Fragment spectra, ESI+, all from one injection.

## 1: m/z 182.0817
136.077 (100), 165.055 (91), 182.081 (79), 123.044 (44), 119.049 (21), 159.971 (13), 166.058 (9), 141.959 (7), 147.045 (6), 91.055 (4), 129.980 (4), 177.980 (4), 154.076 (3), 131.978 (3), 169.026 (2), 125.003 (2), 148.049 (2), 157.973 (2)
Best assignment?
The precursor loses H3N (ammonia) to 165.055, CH2O2 (formic acid (or H2O + CO)) to 136.077. Characteristic ions: 136.077 tyrosine immonium. [M+H]+, C9H11NO3, NC(Cc1ccc(O)cc1)C(=O)O, Tyrosine [level 2]. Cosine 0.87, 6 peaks. Retention 28 s.

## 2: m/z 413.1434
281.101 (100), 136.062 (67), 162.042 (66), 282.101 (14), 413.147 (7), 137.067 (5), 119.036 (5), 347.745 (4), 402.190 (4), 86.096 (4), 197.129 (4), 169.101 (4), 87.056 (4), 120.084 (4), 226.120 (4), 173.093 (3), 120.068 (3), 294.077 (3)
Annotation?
C15H20N6O8, [M+H]+: N6-Threonylcarbamoyladenosine or an isomer (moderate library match). CC(O)C(NC(=O)Nc1ncnc2c1ncn2C1OC(CO)C(O)C1O)C(=O)O. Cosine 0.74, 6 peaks. Retention 108 s.

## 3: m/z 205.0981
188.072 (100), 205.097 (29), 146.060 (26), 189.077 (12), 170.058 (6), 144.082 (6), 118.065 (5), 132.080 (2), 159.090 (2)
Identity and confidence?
Assigned ions: 188.072 C11H10NO2+, 146.060 C9H8NO+, 144.082 C10H10N+, 132.080 C9H10N+, 118.065 C8H8N+. Tryptophan, C11H12N2O2, [M+H]+, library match (level 2). SMILES NC(Cc1c[nH]c2ccccc12)C(=O)O The spectrum does not separate it from O=C(O)CNCc1c[nH]c2ccccc12. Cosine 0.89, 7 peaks. Retention 78 s.

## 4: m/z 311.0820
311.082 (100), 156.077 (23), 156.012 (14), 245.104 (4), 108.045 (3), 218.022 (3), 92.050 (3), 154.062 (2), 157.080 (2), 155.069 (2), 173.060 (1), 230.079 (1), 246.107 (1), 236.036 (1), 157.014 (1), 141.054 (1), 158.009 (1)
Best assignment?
Fragments: 245.104 C12H13N4O2+, 156.077 C6H10N3O2+, 156.012 C6H6NO2S+. [M+H]+, C12H14N4O4S, COc1cc(NS(=O)(=O)c2ccc(N)cc2)nc(OC)n1, Sulfadimethoxine [level 2] Ambiguous: Sulfadoxine (COc1ncnc(NS(=O)(=O)c2ccc(N)cc2)c1OC) fits too. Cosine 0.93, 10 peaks. Retention 200 s.

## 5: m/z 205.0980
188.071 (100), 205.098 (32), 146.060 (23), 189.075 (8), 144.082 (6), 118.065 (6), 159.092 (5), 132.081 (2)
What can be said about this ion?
Fragment formulas: 188.071 C11H10NO2+, 146.060 C9H8NO+, 144.082 C10H10N+. Level 2: Tryptophan | C11H12N2O2 | [M+H]+ | NC(Cc1c[nH]c2ccccc12)C(=O)O Ambiguous: O=C(O)CNCc1c[nH]c2ccccc12 fits too. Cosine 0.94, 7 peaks. Retention 95 s.

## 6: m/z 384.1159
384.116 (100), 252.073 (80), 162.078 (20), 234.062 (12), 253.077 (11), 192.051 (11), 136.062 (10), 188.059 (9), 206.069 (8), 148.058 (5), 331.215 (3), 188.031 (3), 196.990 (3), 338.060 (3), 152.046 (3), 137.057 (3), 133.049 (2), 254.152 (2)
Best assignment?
Characteristic ions: 136.062 protonated adenine. [M+H]+ of C14H17N5O8. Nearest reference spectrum S-N6-succinyladenosine, N(c1ncnc2c1ncn2C1OC(CO)C(O)C1O)C(CC(=O)O)C(=O)O; the fit is partial, so an isomer is as likely. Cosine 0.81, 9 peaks. Retention 71 s.

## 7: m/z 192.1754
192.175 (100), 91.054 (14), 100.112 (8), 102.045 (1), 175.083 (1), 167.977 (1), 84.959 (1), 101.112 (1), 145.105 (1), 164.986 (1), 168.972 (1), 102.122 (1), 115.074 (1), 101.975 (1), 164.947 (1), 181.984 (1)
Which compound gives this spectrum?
Assigned ions: 100.112 C6H14N+, 91.054 C7H7+. The ion is C13H22N+. Confidence 0.93. Retention 111 s.

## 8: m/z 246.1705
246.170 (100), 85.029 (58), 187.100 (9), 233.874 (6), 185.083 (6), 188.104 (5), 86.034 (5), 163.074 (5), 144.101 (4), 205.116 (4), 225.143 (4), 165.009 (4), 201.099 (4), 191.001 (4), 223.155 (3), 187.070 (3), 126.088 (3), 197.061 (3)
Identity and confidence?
Main product ions: 144.101 C7H14NO2+, 85.029 C4H5O2+. The ion is C12H24NO4+. Confidence 0.97. Retention 106 s.

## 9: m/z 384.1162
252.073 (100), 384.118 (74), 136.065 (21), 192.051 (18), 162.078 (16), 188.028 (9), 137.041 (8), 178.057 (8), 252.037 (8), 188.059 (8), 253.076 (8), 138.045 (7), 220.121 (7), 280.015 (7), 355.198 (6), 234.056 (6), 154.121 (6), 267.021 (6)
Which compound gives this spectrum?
C14H17N5O8, [M+H]+: S-N6-succinyladenosine or an isomer (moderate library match). O=C(O)CC(Nc1ncnc2c1ncn2C1OC(CO)C(O)C1O)C(=O)O. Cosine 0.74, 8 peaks. Retention 38 s.

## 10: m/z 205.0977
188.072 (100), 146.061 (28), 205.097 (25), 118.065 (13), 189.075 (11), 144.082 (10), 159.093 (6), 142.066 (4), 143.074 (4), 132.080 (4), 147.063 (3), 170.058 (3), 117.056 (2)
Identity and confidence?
Fragments: 188.072 C11H10NO2+, 146.061 C9H8NO+, 144.082 C10H10N+, 118.065 C8H8N+. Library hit: Tryptophan; C11H12N2O2; [M+H]+; c1(CC(N)C(=O)O)c[nH]c2ccccc12. The spectrum does not separate it from O=C(O)CNCc1c[nH]c2ccccc12. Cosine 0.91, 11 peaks. Retention 85 s.

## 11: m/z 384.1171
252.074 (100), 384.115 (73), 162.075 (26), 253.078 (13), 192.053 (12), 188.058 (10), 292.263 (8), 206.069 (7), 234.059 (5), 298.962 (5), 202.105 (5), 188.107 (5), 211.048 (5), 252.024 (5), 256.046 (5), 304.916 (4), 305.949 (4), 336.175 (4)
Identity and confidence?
Tentative: S-N6-succinyladenosine (C14H17N5O8, [M+H]+), O=C(O)CC(Nc1ncnc2c1ncn2C1OC(CO)C(O)C1O)C(=O)O, or a close isomer. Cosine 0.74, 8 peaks. Retention 40 s.

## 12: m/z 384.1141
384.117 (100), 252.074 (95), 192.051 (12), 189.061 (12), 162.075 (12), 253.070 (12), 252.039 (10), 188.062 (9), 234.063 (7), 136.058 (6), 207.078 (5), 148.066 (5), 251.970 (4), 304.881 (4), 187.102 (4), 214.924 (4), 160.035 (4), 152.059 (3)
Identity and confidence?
Losses: C5H8O4 (an anhydropentose) to 252.074. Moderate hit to S-N6-succinyladenosine, O=C(O)CC(Nc1ncnc2c1ncn2C1OC(CO)C(O)C1O)C(=O)O; C14H17N5O8 as [M+H]+. The formula is firmer than the structure. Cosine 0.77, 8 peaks. Retention 39 s.

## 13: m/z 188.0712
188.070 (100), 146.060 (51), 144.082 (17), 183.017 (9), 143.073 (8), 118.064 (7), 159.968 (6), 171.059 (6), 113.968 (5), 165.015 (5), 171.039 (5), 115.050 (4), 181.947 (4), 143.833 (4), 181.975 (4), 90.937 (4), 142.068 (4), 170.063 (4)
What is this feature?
The ion is C11H10NO2+. Confidence 1.00. Retention 79 s.

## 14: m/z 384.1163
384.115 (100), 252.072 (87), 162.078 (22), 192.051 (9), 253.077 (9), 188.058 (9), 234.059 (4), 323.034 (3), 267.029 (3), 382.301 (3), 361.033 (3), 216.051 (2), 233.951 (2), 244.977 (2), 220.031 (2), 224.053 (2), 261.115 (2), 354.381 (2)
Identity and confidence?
Fragments: 188.058 C8H6N5O+, 162.078 C7H8N5+. Tentative: S-N6-succinyladenosine (C14H17N5O8, [M+H]+), n1cnc(NC(CC(=O)O)C(=O)O)c2ncn(C3OC(CO)C(O)C3O)c12, or a close isomer. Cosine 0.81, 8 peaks. Retention 72 s.

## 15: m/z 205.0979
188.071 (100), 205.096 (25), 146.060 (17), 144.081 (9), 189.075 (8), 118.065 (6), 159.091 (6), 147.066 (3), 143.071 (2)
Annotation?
Neutral losses: H3N (ammonia) to 188.071, CH2O2 (formic acid (or H2O + CO)) to 159.091. Characteristic ions: 159.091 tryptophan immonium. Tryptophan, C11H12N2O2, [M+H]+, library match (level 2). SMILES NC(Cc1c[nH]c2ccccc12)C(=O)O Ambiguous: O=C(O)CNCc1c[nH]c2ccccc12 fits too. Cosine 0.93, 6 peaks. Retention 81 s.

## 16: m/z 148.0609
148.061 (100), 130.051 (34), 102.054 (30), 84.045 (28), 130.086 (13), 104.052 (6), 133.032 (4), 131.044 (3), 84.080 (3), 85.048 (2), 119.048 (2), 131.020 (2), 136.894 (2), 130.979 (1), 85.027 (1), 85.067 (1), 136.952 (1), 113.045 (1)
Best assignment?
Main product ions: 130.051 C5H8NO3+, 102.054 C4H8NO2+, 84.045 C4H6NO+. [M+H]+ of C5H9NO4: glutamic acid, NC(CCC(=O)O)C(=O)O. Confidence 0.94. Retention 21 s.
Candidates for C5H9NO4 [M+H]+, with the chance of each: glutamic acid, NC(CCC(=O)O)C(=O)O: 0.94 | other: 0.06

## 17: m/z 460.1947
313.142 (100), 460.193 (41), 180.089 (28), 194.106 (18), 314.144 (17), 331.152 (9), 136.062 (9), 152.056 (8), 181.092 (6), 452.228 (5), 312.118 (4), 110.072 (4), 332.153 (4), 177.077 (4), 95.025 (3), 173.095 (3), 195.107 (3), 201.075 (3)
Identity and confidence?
Fragment formulas: 180.089 C7H10N5O+, 136.062 C5H6N5+. 5-methyltetrahydrofolic acid, CN1c2c(nc(N)[nH]c2=O)NCC1CNc1ccc(C(=O)NC(CCC(=O)O)C(=O)O)cc1 or a close isomer (C20H25N7O6, [M+H]+). Confidence 0.93. Retention 96 s.
Candidates for C20H25N7O6 [M+H]+, with the chance of each: 5-methyltetrahydrofolic acid, CN1c2c(nc(N)[nH]c2=O)NCC1CNc1ccc(C(=O)NC(CCC(=O)O)C(=O)O)cc1: 0.46 | other: 0.54

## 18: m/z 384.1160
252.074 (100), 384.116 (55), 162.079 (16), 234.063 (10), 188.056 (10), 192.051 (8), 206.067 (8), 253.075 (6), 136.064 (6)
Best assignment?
Main product ions: 234.063 C9H8N5O3+, 162.079 C7H8N5+. [M+H]+ of S-N6-succinyladenosine (C14H17N5O8); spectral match. O=C(O)CC(Nc1ncnc2c1ncn2C1OC(CO)C(O)C1O)C(=O)O. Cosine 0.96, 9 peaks. Retention 88 s.

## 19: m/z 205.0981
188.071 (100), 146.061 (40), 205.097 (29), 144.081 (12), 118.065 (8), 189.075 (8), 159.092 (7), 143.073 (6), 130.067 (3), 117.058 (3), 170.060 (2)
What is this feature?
Fragment formulas: 188.071 C11H10NO2+, 146.061 C9H8NO+, 144.081 C10H10N+. Neutral formula C11H12N2O2 ([M+H]+); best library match Tryptophan, SMILES NC(Cc1c[nH]c2ccccc12)C(=O)O. Ambiguous: O=C(O)CNCc1c[nH]c2ccccc12 fits too. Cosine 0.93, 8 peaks. Retention 86 s.

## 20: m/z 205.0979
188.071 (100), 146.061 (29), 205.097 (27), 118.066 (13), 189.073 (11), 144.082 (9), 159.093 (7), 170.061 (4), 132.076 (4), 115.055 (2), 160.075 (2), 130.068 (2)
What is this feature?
Losses: H3N (ammonia) to 188.071. [M+H]+ of Tryptophan (C11H12N2O2); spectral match. NC(Cc1c[nH]c2ccccc12)C(=O)O The isomer O=C(O)CNCc1c[nH]c2ccccc12 fits about as well. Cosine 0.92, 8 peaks. Retention 87 s.

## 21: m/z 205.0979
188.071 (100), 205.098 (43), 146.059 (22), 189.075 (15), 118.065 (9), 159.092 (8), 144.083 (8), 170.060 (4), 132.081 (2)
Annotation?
Losses: H3N (ammonia) to 188.071, CH2O2 (formic acid (or H2O + CO)) to 159.092. Marker ions: 159.092 tryptophan immonium. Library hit: Tryptophan; C11H12N2O2; [M+H]+; NC(Cc1c[nH]c2ccccc12)C(=O)O. Alternative with the same formula: O=C(O)CNCc1c[nH]c2ccccc12. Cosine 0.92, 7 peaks. Retention 83 s.

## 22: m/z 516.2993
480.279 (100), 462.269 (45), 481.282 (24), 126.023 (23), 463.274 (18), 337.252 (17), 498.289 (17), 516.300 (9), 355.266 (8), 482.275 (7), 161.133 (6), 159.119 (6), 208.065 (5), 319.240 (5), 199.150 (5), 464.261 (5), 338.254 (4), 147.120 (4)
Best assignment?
Fragment formulas: 498.289 C26H44NO6S+, 480.279 C26H42NO5S+, 462.269 C26H40NO4S+, 337.252 C24H33O+, 319.240 C24H31+, 126.023 C2H8NO3S+. Formula C26H45NO7S, ion [M+H]+. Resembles taurohyocholic acid (C1(C(C)CCC(=O)NCCS(=O)(=O)O)CCC2C3C(O)C(O)C4CC(O)CCC4(C)C3CCC12C) but not peak for peak; possibly an isomer. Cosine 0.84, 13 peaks. Retention 214 s.

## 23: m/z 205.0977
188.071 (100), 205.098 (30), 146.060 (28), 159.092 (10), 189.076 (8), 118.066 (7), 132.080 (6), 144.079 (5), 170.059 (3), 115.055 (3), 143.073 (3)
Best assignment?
Fragment formulas: 188.071 C11H10NO2+, 159.092 C10H11N2+, 146.060 C9H8NO+. Tryptophan, C11H12N2O2, [M+H]+, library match (level 2). SMILES c1ccc2[nH]cc(CC(N)C(=O)O)c2c1 The spectrum does not separate it from O=C(O)CNCc1c[nH]c2ccccc12. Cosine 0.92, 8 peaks. Retention 80 s.

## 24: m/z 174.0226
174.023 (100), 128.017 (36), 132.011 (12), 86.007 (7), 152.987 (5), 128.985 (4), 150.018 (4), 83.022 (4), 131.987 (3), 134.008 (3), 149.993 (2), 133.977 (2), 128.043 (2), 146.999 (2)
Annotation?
Fragments: 132.011 C4H6NO2S+, 128.017 C5H6NOS+. C6H8NO3S+; most likely C6H7NO3S as [M+H]+. No structure assigned. Confidence 0.92. Retention 98 s.

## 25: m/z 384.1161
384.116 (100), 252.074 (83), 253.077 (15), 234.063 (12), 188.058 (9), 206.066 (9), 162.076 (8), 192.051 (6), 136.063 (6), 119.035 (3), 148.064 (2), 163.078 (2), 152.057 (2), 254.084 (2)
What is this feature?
Fragments: 162.076 C6H12NO4+, 136.063 C5H6N5+. Putatively S-N6-succinyladenosine (C14H17N5O8, [M+H]+): O=C(O)CC(Nc1ncnc2c1ncn2C1OC(CO)C(O)C1O)C(=O)O. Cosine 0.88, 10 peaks. Retention 85 s.

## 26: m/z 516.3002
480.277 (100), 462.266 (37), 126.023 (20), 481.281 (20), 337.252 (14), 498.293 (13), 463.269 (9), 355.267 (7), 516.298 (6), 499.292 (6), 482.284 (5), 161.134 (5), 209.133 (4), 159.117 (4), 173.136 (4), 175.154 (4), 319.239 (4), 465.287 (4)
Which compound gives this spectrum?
The precursor loses H4O2 (two waters) to 480.277. Tentative: taurohyocholic acid (C26H45NO7S, [M+H]+), CC(CCC(=O)NCCS(=O)(=O)O)C1CCC2C3C(O)C(O)C4CC(O)CCC4(C)C3CCC12C, or a close isomer. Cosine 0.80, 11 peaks. Retention 215 s.

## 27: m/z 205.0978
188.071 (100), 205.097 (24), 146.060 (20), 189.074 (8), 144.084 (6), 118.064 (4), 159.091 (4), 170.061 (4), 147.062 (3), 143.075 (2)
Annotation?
The precursor loses H3N (ammonia) to 188.071. [M+H]+ of Tryptophan (C11H12N2O2); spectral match. NC(Cc1c[nH]c2ccccc12)C(=O)O The spectrum does not separate it from O=C(O)CNCc1c[nH]c2ccccc12. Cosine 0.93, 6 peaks. Retention 82 s.

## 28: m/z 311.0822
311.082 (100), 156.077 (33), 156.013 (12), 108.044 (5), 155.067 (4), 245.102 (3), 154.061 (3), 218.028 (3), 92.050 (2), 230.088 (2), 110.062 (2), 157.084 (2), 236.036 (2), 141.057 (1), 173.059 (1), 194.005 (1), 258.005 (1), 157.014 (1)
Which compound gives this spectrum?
Sulfadimethoxine, COc1cc(NS(=O)(=O)c2ccc(N)cc2)nc(OC)n1 or a close isomer (C12H14N4O4S, [M+H]+). Confidence 0.95. Retention 198 s.
Candidates for C12H14N4O4S [M+H]+, with the chance of each: Sulfadimethoxine, COc1cc(NS(=O)(=O)c2ccc(N)cc2)nc(OC)n1: 0.38 | sulphamoprine, COc1cc(OC)nc(NS(=O)(=O)c2ccc(N)cc2)n1: 0.09 | Sulfadoxine, COc1ncnc(NS(=O)(=O)c2ccc(N)cc2)c1OC: 0.05 | other: 0.48

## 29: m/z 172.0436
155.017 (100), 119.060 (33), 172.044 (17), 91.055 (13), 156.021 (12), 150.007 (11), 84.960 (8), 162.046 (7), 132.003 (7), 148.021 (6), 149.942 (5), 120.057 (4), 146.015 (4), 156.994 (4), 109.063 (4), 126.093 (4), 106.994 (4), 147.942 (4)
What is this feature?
Fragments: 155.017 C7H7O2S+, 91.055 C7H7+. The ion is C7H10NO2S+. Confidence 0.95. Retention 142 s.

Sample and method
Sample origin: Mus musculus
Mass spectrometer: Bruker impact HD (Q-TOF)
Study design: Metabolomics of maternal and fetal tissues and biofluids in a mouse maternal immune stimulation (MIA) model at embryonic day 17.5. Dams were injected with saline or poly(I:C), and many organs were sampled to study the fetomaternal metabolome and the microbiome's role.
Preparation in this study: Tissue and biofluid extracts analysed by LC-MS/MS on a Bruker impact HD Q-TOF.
This injection: time: embryonic day 17.5; treatment: poly(I:C) (maternal immune stimulation); material: fetal intestine
Study: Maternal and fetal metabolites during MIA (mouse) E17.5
Keywords: Microbiome, pregnancy, fetomaternal
Accession: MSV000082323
